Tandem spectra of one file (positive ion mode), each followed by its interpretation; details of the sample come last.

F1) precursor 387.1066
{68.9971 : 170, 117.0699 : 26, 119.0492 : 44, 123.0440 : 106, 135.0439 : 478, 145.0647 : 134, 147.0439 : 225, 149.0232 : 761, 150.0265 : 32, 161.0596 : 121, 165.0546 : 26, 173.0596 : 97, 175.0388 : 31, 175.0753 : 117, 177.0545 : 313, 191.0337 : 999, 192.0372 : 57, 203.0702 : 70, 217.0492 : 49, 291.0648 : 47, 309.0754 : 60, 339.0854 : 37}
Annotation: C20H19O8+; most likely C20H18O8 as [M+H]+. No structure assigned. Estimated probability 0.98. RT 10.1 min.
Peak formulas, by exact mass: 68.9971: C3HO2+ | 119.0492: C8H7O+ | 123.0440: C7H7O2+ | 135.0439: C8H7O2+ | 145.0647: C10H9O+ | 147.0439: C9H7O2+ | 149.0232: C8H5O3+ | 161.0596: C10H9O2+ | 173.0596: C11H9O2+ | 175.0753: C11H11O2+ | 177.0545: C10H9O3+ | 191.0337: C10H7O4+ | 203.0702: C12H11O3+ | 217.0492: C12H9O4+ | 291.0648: C18H11O4+ | 309.0754: C18H13O5+

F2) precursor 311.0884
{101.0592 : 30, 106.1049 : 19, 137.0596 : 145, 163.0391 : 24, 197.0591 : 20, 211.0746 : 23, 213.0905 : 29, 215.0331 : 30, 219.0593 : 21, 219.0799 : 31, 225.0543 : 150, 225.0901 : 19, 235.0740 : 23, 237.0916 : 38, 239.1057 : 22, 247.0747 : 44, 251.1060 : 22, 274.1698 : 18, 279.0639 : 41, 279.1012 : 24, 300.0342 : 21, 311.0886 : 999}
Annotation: C16H16NaO5+; most likely C16H16O5 as [M+Na]+. No structure assigned. Another ion of the same compound would help confirm this. Estimated probability 0.90. RT 10.1 min.
Peak formulas, by exact mass: 101.0592: C5H9O2+ | 137.0596: C8H9O2+ | 163.0391: C9H7O3+ | 197.0591: C13H9O2+ | 211.0746: C14H11O2+ | 213.0905: C14H13O2+ | 219.0799: C16H11O+ | 225.0543: C14H9O3+ | 237.0916: C16H13O2+ | 247.0747: C15H12NaO2+ | 279.0639: C15H12NaO4+ | 311.0886: C16H16NaO5+ precursor

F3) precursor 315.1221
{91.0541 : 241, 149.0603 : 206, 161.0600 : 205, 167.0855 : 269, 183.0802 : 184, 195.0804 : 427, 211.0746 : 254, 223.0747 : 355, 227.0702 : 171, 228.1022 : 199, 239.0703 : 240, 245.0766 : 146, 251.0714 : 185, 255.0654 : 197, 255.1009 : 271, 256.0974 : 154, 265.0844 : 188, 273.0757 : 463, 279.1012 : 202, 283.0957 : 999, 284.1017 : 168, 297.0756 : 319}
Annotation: Ion formula C18H19O5+; adduct and structure open. Estimated probability 0.96. RT 10.1 min.
Peak formulas, by exact mass: 91.0541: C7H7+ | 149.0603: C9H9O2+ | 161.0600: C10H9O2+ | 167.0855: C13H11+ | 183.0802: C13H11O+ | 195.0804: C14H11O+ | 211.0746: C14H11O2+ | 223.0747: C15H11O2+ | 227.0702: C14H11O3+ | 239.0703: C15H11O3+ | 251.0714: C16H11O3+ | 255.0654: C15H11O4+ | 255.1009: C16H15O3+ | 265.0844: C17H13O3+ | 273.0757: C15H13O5+ | 279.1012: C18H15O3+ | 283.0957: C17H15O4+

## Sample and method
Listed for the study as a whole: Bacteria, Fungi
MS platform: Q Exactive Plus
Preparation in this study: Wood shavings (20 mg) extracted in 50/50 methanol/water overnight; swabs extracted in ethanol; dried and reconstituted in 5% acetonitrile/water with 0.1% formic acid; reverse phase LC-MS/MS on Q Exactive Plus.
Sample: material: wood shavings extract; extract: 50% methanol soak; method: reverse phase LC-MS/MS, Q Exactive Plus
Dataset: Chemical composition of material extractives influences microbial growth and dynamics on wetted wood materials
